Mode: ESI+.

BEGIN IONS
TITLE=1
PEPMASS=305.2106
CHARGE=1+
79.055 63 C6H7+
81.071 165 C6H9+
93.070 161 C7H9+
95.086 267 C7H11+
107.086 255 C8H11+
109.101 145 C8H13+
119.086 119 C9H11+
121.101 220 C9H13+
125.096 255 C8H13O+
133.101 117 C10H13+
135.117 623 C10H15+
145.101 83 C11H13+
147.117 216 C11H15+
149.132 999 C11H17+
153.091 105 C9H13O2+
159.117 140 C12H15+
161.132 102 C12H17+
173.133 87 C13H17+
180.102 322
205.122 62 C13H17O2+
223.133 121 C13H19O3+ (loss of C6H10)
229.195 631 C17H25+ (loss of C2H4O3)
231.211 96 C17H27+ (loss of C2H2O3)
241.195 139 C18H25+ (loss of CH2O2 + H2O)
259.206 134 C18H27O+ (loss of CH2O2)
269.191 63 C19H25O+ (loss of 2 H2O)
287.201 172 C19H27O2+ (loss of H2O)
305.210 684 precursor
END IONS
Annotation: The ion is C19H29O3+. Eluted at 4.6 min.

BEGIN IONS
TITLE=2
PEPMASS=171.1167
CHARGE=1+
55.055 152 C4H7+
56.007 28
56.965 33
60.045 56
67.055 38 C5H7+
72.045 101
83.086 97 C6H11+ (loss of C7H4)
89.071 153
97.102 80
100.112 72
107.086 43 C8H11+ (loss of C5H4)
125.096 47
125.961 44
128.062 96 C10H8+•
129.070 190 C10H9+ (loss of C3H6)
142.077 68 C11H10+•
143.085 507 C11H11+ (loss of C2H4)
144.090 48
148.977 175
156.093 149 C12H12+•
171.117 999 precursor
END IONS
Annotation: The ion is C13H15+. Eluted at 4.7 min.

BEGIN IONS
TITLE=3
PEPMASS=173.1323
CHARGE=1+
56.966 104
67.055 37 C5H7+
81.070 60 C6H9+ (loss of C7H8)
91.055 39 C7H7+ (loss of C6H10)
95.086 35 C7H11+ (loss of C6H6)
105.070 31 C8H9+ (loss of C5H8)
109.101 32 C8H13+ (loss of C5H4)
117.070 169 C9H9+ (loss of C4H8)
119.085 66 C9H11+ (loss of C4H6)
122.019 74
131.033 26
131.086 398 C10H11+ (loss of C3H6)
145.064 50
145.101 194 C11H13+ (loss of C2H4)
149.940 36
150.014 143
155.085 32
158.072 39
160.046 181
173.133 999 precursor
END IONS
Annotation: The ion is C13H17+. Eluted at 4.6 min.
Structure candidates, most likely first: 8% Damascenone, CC=CC(=O)C1=C(C)C=CCC1(C)C as [M+H-H2O]+ | 4% 1,1,6-Trimethyl-1,2-dihydronaphthalene, Cc1ccc2c(c1)C=CCC2(C)C as [M+H]+ | 88% none of these

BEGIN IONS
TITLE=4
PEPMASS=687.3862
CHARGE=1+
337.177 359 C20H26NaO3+
338.181 30
355.188 999 C20H28NaO4+
356.190 109
END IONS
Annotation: The ion is C40H56NaO8+. Eluted at 4.6 min.

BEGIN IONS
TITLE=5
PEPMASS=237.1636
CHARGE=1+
56.966 19
69.071 25 C5H9+
81.070 30 C6H9+
95.086 31 C7H11+
107.086 27 C8H11+
121.065 15
131.086 27 C10H11+
135.081 17
165.070 15 C13H9+ (loss of C5H12)
167.071 19
167.085 17 C13H11+ (loss of C5H10)
177.128 30
179.085 22 C14H11+ (loss of C4H10)
181.101 309 C14H13+ (loss of C4H8)
182.105 18
191.144 25
193.101 31 C15H13+ (loss of C3H8)
195.118 52 C15H15+ (loss of C3H6)
195.137 17
201.126 16
207.117 33 C16H15+ (loss of C2H6)
208.124 66 C16H16+•
209.133 38 C16H17+ (loss of C2H4)
219.139 25
221.133 253 C17H17+ (loss of CH4)
222.138 195
223.147 20
237.164 999 precursor
END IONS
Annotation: The ion is C18H21+. Eluted at 4.6 min.

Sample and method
Organism: Rattus norvegicus
Mass spectrometer: Q Exactive
Strain: Sprague Dawley
Treatment: control diet
Material: feces
Extract: methanol-water methanol-water (1:1)
Latitude and longitude as deposited: 42.06 N, 87.67 W
Method: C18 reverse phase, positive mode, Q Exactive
Time: time point 2
Data set: ONR Primary - Stool and Plasma
Tags: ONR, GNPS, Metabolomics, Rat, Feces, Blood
